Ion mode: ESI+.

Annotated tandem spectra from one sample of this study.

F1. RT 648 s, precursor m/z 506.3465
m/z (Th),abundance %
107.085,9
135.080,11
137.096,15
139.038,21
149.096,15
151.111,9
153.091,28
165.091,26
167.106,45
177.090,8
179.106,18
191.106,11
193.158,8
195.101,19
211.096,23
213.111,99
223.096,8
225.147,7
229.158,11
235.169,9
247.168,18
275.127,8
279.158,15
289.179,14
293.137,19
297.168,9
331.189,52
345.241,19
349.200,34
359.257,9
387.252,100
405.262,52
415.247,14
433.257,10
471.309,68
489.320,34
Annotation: Composition C29H48NO6+; not identified further. (p = 1.00).
Peak assignments: 107.085: C8H11+; 135.080: C9H11O+; 137.096: C9H13O+; 139.038: C7H7O3+; 149.096: C10H13O+; 151.111: C10H15O+; 153.091: C9H13O2+; 165.091: C10H13O2+; 167.106: C10H15O2+; 177.090: C11H13O2+; 179.106: C11H15O2+; 191.106: C12H15O2+; 193.158: C13H21O+; 195.101: C11H15O3+; 211.096: C11H15O4+; 213.111: C11H17O4+; 223.096: C12H15O4+; 225.147: C13H21O3+; 229.158: C16H21O+; 235.169: C15H23O2+; 247.168: C16H23O2+; 275.127: C16H19O4+; 279.158: C16H23O4+; 289.179: C18H25O3+; 293.137: C16H21O5+; 297.168: C16H25O5+; 331.189: C20H27O4+; 345.241: C22H33O3+; 349.200: C20H29O5+; 359.257: C23H35O3+; 387.252: C24H35O4+; 405.262: C24H37O5+; 433.257: C25H37O6+; 471.309: C29H43O5+; 489.320: C29H45O6+

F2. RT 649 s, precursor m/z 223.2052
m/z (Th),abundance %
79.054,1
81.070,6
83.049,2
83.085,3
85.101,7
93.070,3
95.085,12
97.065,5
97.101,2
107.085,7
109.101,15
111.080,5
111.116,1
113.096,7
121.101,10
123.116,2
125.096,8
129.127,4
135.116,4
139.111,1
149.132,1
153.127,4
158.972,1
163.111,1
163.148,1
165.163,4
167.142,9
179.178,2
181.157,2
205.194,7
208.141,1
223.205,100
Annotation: C15H27O+; most likely C15H26O as [M+H]+. No structure assigned. (p = 0.74).
Peak assignments: 79.054: C6H7+; 81.070: C6H9+; 83.049: C5H7O+; 83.085: C6H11+; 85.101: C6H13+; 93.070: C7H9+; 95.085: C7H11+; 97.065: C6H9O+; 97.101: C7H13+; 107.085: C8H11+; 109.101: C8H13+; 111.080: C7H11O+; 111.116: C8H15+; 113.096: C7H13O+; 123.116: C9H15+; 125.096: C8H13O+; 129.127: C8H17O+; 135.116: C10H15+; 139.111: C9H15O+; 149.132: C11H17+; 153.127: C10H17O+; 163.148: C12H19+; 165.163: C12H21+; 167.142: C11H19O+; 179.178: C13H23+; 181.157: C12H21O+; 205.194: C15H25+; 223.205: C15H27O+ (precursor)

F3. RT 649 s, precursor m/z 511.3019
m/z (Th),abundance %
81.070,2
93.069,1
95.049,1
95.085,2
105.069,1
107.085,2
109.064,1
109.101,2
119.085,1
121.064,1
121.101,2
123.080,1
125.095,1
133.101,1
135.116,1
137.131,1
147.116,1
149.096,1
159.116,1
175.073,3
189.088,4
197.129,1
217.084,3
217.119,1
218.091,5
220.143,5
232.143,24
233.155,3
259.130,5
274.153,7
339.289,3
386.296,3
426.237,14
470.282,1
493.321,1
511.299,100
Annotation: C29H44NaO6+; most likely C29H44O6 as [M+Na]+. No structure assigned. Another ion of the same compound would help confirm this. (p = 0.91).
Peak assignments: 81.070: C6H9+; 95.085: C7H11+; 107.085: C8H11+; 109.101: C8H13+; 123.080: C8H11O+; 175.073: C9H12NaO2+; 189.088: C10H14NaO2+; 217.084: C11H14NaO3+; 218.091: C11H15NaO3+•; 259.130: C14H20NaO3+; 274.153: C15H23NaO3+•; 339.289: C21H39O3+; 426.237: C24H35NaO5+•; 511.299: C29H44NaO6+ (precursor)

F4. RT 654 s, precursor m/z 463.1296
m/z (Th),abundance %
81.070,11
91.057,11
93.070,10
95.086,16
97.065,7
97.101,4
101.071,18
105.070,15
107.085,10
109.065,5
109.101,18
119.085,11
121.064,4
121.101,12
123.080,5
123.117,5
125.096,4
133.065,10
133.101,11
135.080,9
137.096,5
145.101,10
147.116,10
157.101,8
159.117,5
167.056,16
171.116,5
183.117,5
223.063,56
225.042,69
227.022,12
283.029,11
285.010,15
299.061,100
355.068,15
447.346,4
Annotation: Composition C23H22F3N2O3S+; not identified further. (p = 0.97).
Peak assignments: 81.070: C6H9+; 91.057: C4H11S+; 93.070: C7H9+; 95.086: C7H11+; 97.065: C6H9O+; 97.101: C7H13+; 101.071: C4H9N2O+; 105.070: C8H9+; 107.085: C8H11+; 109.065: C7H9O+; 109.101: C8H13+; 119.085: C9H11+; 121.064: C8H9O+; 123.080: C8H11O+; 123.117: C9H15+; 125.096: C8H13O+; 133.065: C9H9O+; 135.080: C9H11O+; 137.096: C9H13O+; 147.116: C11H15+; 157.101: C12H13+; 171.116: C13H15+; 283.029: C15H9NO3S+•; 299.061: C16H13NO3S+•; 355.068: C19H10F3N2O2+

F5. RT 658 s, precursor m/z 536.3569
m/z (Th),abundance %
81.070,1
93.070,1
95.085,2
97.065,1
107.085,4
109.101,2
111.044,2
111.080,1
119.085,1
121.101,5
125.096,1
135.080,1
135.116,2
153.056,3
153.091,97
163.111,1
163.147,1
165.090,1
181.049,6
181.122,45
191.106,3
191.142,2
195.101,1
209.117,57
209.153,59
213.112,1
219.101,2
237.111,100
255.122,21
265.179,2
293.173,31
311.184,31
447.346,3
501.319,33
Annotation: Best ion formula, uncertain: C30H50NO7+. (p = 0.87).
Peak assignments: 107.085: C8H11+; 153.091: C9H13O2+; 181.049: C9H9O4+; 181.122: C11H17O2+; 209.117: C12H17O3+; 209.153: C13H21O2+; 237.111: C13H17O4+; 255.122: C13H19O5+; 293.173: C17H25O4+; 311.184: C17H27O5+; 501.319: C30H45O6+

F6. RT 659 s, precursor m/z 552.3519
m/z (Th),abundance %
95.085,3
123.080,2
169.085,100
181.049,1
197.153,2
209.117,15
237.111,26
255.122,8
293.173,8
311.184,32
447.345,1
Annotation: Composition C30H50NO8+; not identified further. Another ion of the same compound would help confirm this. (p = 0.93).
Peak assignments: 169.085: C9H13O3+; 209.117: C12H17O3+; 237.111: C13H17O4+; 255.122: C13H19O5+; 293.173: C17H25O4+; 311.184: C17H27O5+

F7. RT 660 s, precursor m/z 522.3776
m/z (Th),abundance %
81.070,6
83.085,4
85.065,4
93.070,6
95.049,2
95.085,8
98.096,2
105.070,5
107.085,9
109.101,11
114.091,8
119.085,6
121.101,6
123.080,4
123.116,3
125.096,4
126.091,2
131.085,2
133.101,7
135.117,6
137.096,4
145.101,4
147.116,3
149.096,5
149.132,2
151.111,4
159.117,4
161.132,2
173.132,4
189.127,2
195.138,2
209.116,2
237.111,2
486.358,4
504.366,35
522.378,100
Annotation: Composition C30H52NO6+; not identified further. (p = 1.00).
Peak assignments: 81.070: C6H9+; 83.085: C6H11+; 85.065: C5H9O+; 93.070: C7H9+; 95.049: C6H7O+; 95.085: C7H11+; 98.096: C6H12N+; 105.070: C8H9+; 107.085: C8H11+; 109.101: C8H13+; 114.091: C6H12NO+; 119.085: C9H11+; 123.080: C8H11O+; 123.116: C9H15+; 125.096: C8H13O+; 126.091: C7H12NO+; 131.085: C10H11+; 135.117: C10H15+; 137.096: C9H13O+; 147.116: C11H15+; 149.096: C10H13O+; 149.132: C11H17+; 151.111: C10H15O+; 159.117: C12H15+; 161.132: C12H17+; 173.132: C13H17+; 189.127: C13H17O+; 195.138: C12H19O2+; 209.116: C12H17O3+; 237.111: C13H17O4+; 486.358: C30H48NO4+; 504.366: C30H50NO5+; 522.378: C30H52NO6+ (precursor)

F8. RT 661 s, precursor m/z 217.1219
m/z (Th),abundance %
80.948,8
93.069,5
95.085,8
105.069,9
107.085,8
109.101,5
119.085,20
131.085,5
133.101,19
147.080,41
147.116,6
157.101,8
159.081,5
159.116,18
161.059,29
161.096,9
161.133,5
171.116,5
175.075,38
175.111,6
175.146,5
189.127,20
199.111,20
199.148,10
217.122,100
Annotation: Composition C14H17O2+; not identified further. (p = 1.00).
Peak assignments: 93.069: C7H9+; 95.085: C7H11+; 105.069: C8H9+; 107.085: C8H11+; 109.101: C8H13+; 119.085: C9H11+; 131.085: C10H11+; 147.080: C10H11O+; 147.116: C11H15+; 157.101: C12H13+; 159.081: C11H11O+; 159.116: C12H15+; 161.059: C10H9O2+; 161.096: C11H13O+; 161.133: C12H17+; 171.116: C13H15+; 175.075: C11H11O2+; 175.111: C12H15O+; 189.127: C13H17O+; 199.111: C14H15O+; 217.122: C14H17O2+ (precursor)

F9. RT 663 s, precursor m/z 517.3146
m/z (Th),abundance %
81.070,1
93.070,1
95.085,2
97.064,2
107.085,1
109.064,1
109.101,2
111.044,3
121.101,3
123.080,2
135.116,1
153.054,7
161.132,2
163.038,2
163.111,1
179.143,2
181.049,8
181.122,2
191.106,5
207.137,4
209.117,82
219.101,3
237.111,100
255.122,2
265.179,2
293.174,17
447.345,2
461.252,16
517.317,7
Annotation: Composition C30H45O7+; not identified further. (p = 0.99).
Peak assignments: 153.054: C8H9O3+; 181.049: C9H9O4+; 191.106: C12H15O2+; 207.137: C13H19O2+; 209.117: C12H17O3+; 237.111: C13H17O4+; 293.174: C17H25O4+; 461.252: C26H37O7+; 517.317: C30H45O7+ (precursor)

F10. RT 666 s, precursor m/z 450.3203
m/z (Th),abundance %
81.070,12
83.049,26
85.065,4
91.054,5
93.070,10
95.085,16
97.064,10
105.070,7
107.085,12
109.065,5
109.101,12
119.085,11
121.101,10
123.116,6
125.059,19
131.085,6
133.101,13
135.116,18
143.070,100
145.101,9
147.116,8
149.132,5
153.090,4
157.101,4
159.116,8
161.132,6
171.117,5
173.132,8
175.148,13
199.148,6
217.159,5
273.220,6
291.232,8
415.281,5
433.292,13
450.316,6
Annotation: Composition C26H44NO5+; not identified further. (p = 1.00).
Peak assignments: 81.070: C6H9+; 83.049: C5H7O+; 85.065: C5H9O+; 91.054: C7H7+; 93.070: C7H9+; 95.085: C7H11+; 97.064: C6H9O+; 105.070: C8H9+; 107.085: C8H11+; 109.065: C7H9O+; 109.101: C8H13+; 119.085: C9H11+; 123.116: C9H15+; 125.059: C7H9O2+; 131.085: C10H11+; 135.116: C10H15+; 143.070: C7H11O3+; 147.116: C11H15+; 149.132: C11H17+; 153.090: C9H13O2+; 157.101: C12H13+; 159.116: C12H15+; 161.132: C12H17+; 171.117: C13H15+; 173.132: C13H17+; 175.148: C13H19+; 199.148: C15H19+; 217.159: C15H21O+; 273.220: C19H29O+; 291.232: C19H31O2+; 433.292: C26H41O5+; 450.316: C26H44NO5+ (precursor)

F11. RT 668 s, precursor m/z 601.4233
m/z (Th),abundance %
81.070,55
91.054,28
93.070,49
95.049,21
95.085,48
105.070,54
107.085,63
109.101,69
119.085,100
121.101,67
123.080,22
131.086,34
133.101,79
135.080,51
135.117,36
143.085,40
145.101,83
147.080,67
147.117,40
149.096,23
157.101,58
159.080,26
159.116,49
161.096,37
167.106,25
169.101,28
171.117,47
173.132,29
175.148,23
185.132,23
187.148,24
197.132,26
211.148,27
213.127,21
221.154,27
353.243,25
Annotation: Composition C40H57O4+; not identified further. (p = 1.00).
Peak assignments: 81.070: C6H9+; 91.054: C7H7+; 93.070: C7H9+; 95.049: C6H7O+; 95.085: C7H11+; 105.070: C8H9+; 107.085: C8H11+; 109.101: C8H13+; 119.085: C9H11+; 123.080: C8H11O+; 131.086: C10H11+; 135.080: C9H11O+; 135.117: C10H15+; 143.085: C11H11+; 147.080: C10H11O+; 147.117: C11H15+; 149.096: C10H13O+; 157.101: C12H13+; 159.080: C11H11O+; 159.116: C12H15+; 161.096: C11H13O+; 167.106: C10H15O2+; 169.101: C13H13+; 171.117: C13H15+; 173.132: C13H17+; 175.148: C13H19+; 185.132: C14H17+; 187.148: C14H19+; 197.132: C15H17+; 211.148: C16H19+; 213.127: C15H17O+; 221.154: C14H21O2+

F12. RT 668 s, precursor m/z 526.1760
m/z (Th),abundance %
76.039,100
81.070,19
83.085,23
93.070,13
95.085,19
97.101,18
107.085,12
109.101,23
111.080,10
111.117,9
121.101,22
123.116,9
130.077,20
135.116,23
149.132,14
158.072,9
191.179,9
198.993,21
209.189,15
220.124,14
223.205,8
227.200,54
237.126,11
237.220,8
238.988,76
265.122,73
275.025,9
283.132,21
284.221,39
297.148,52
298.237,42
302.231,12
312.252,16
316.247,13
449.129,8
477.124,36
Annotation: Level 4: C20H32NO15+.
Peak assignments: 76.039: C2H6NO2+; 81.070: C6H9+; 83.085: C6H11+; 93.070: C7H9+; 95.085: C7H11+; 97.101: C7H13+; 107.085: C8H11+; 109.101: C8H13+; 111.080: C7H11O+; 111.117: C8H15+; 123.116: C9H15+; 130.077: C10H10+•; 135.116: C10H15+; 149.132: C11H17+; 191.179: C14H23+; 209.189: C14H25O+; 220.124: C17H16+•; 223.205: C15H27O+; 227.200: C14H27O2+; 237.126: C17H17O+; 238.988: C2H7O13+; 265.122: C18H17O2+; 283.132: C18H19O3+; 297.148: C19H21O3+; 449.129: C18H25O13+; 477.124: C19H25O14+

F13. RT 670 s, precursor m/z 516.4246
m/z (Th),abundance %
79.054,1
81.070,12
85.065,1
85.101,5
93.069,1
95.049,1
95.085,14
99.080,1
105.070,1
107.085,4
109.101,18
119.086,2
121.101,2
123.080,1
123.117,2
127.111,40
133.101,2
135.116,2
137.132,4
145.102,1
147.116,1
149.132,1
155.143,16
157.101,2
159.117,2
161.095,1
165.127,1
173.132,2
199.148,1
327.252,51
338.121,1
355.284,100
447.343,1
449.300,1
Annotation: C29H58NO6+; most likely C29H54O6 as [M+NH4]+. No structure assigned. Likely class: Glycerolipids. (p = 0.95).
Peak assignments: 81.070: C6H9+; 85.101: C6H13+; 95.085: C7H11+; 109.101: C8H13+; 127.111: C8H15O+; 155.143: C10H19O+; 327.252: C19H35O4+; 355.284: C21H39O4+

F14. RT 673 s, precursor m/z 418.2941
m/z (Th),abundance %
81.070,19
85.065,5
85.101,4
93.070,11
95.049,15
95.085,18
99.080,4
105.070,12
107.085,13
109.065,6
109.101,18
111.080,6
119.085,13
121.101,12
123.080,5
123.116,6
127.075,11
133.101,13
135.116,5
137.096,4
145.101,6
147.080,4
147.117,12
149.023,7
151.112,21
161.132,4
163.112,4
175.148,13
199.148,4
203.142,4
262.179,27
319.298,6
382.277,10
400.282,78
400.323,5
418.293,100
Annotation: Composition C25H40NO4+; not identified further. (p = 1.00).
Peak assignments: 81.070: C6H9+; 85.065: C5H9O+; 85.101: C6H13+; 93.070: C7H9+; 95.049: C6H7O+; 95.085: C7H11+; 99.080: C6H11O+; 105.070: C8H9+; 107.085: C8H11+; 109.065: C7H9O+; 109.101: C8H13+; 111.080: C7H11O+; 119.085: C9H11+; 123.080: C8H11O+; 123.116: C9H15+; 127.075: C7H11O2+; 135.116: C10H15+; 137.096: C9H13O+; 147.080: C10H11O+; 147.117: C11H15+; 149.023: C8H5O3+; 151.112: C10H15O+; 161.132: C12H17+; 163.112: C11H15O+; 175.148: C13H19+; 199.148: C15H19+; 203.142: C14H19O+; 262.179: C16H24NO2+; 319.298: C22H39O+; 400.282: C25H38NO3+; 418.293: C25H40NO4+ (precursor)

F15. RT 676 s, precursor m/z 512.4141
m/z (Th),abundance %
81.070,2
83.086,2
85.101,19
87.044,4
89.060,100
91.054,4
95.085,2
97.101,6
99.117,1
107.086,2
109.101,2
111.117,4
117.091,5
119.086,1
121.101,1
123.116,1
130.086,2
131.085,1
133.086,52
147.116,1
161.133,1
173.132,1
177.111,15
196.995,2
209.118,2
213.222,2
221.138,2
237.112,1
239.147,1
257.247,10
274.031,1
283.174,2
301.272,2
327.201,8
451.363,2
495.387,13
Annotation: Composition C26H58NO8+; not identified further. Likely class: Organooxygen compounds. (p = 0.99).
Peak assignments: 85.101: C6H13+; 87.044: C4H7O2+; 89.060: C4H9O2+; 97.101: C7H13+; 117.091: C6H13O2+; 177.111: C8H17O4+; 257.247: C16H33O2+; 327.201: C14H31O8+; 495.387: C26H55O8+

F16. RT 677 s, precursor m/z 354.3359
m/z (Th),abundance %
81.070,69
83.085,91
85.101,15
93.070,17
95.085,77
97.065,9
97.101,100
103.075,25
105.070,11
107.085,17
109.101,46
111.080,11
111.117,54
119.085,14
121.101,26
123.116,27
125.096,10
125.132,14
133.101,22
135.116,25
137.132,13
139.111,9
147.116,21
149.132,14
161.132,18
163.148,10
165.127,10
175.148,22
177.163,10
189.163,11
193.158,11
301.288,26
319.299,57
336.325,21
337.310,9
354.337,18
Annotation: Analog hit: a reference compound | NCCCCCCCCCCCCCCCC(=O)C1CCCCC1 | [M+H]+ | delta +15.9949 | +O. So [M+H]+ of C22H43NO2. The link is tentative.
Peak assignments: 81.070: C6H9+; 83.085: C6H11+; 85.101: C6H13+; 93.070: C7H9+; 95.085: C7H11+; 97.065: C6H9O+; 97.101: C7H13+; 107.085: C8H11+; 109.101: C8H13+; 111.080: C7H11O+; 111.117: C8H15+; 123.116: C9H15+; 125.096: C8H13O+; 125.132: C9H17+; 135.116: C10H15+; 139.111: C9H15O+; 149.132: C11H17+; 163.148: C12H19+; 165.127: C11H17O+; 319.299: C22H39O+; 337.310: C22H41O2+; 354.337: C22H44NO2+ (precursor)

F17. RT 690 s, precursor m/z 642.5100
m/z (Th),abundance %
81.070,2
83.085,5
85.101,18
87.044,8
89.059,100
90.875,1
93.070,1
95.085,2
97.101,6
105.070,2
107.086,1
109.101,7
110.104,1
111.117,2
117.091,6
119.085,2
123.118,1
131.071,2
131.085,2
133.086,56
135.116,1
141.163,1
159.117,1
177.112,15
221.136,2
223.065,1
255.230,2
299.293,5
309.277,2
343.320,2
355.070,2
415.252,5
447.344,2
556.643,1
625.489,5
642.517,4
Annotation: C33H72NO10+; most likely C33H68O10 as [M+NH4]+. No structure assigned. Likely class: Organooxygen compounds. (p = 0.97).
Structure candidates for C33H68O10 [M+NH4]+, most likely first: CCCCCCCCCCCCCCCOCCOCCOCCOCCOCCOCCOCCOCCOCCO (51%); something else (49%)
Peak assignments: 83.085: C6H11+; 85.101: C6H13+; 87.044: C4H7O2+; 89.059: C4H9O2+; 97.101: C7H13+; 109.101: C8H13+; 117.091: C6H13O2+; 177.112: C8H17O4+; 299.293: C19H39O2+; 415.252: C18H39O10+; 625.489: C33H69O10+; 642.517: C33H72NO10+ (precursor)

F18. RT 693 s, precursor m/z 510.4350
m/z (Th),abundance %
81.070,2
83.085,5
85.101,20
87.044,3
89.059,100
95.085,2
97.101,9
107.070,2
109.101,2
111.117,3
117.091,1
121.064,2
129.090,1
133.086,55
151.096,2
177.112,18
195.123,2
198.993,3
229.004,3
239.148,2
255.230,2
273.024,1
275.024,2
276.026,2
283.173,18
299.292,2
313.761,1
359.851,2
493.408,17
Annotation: C27H60NO7+; most likely C27H56O7 as [M+NH4]+. No structure assigned. Likely class: Organooxygen compounds. (p = 0.98).
Structure candidates for C27H56O7 [M+NH4]+, most likely first: CCCCCCCCCCCCCCCOCCOCCOCCOCCOCCOCCO (50%); something else (50%)
Peak assignments: 83.085: C6H11+; 85.101: C6H13+; 97.101: C7H13+; 283.173: C12H27O7+; 493.408: C27H57O7+
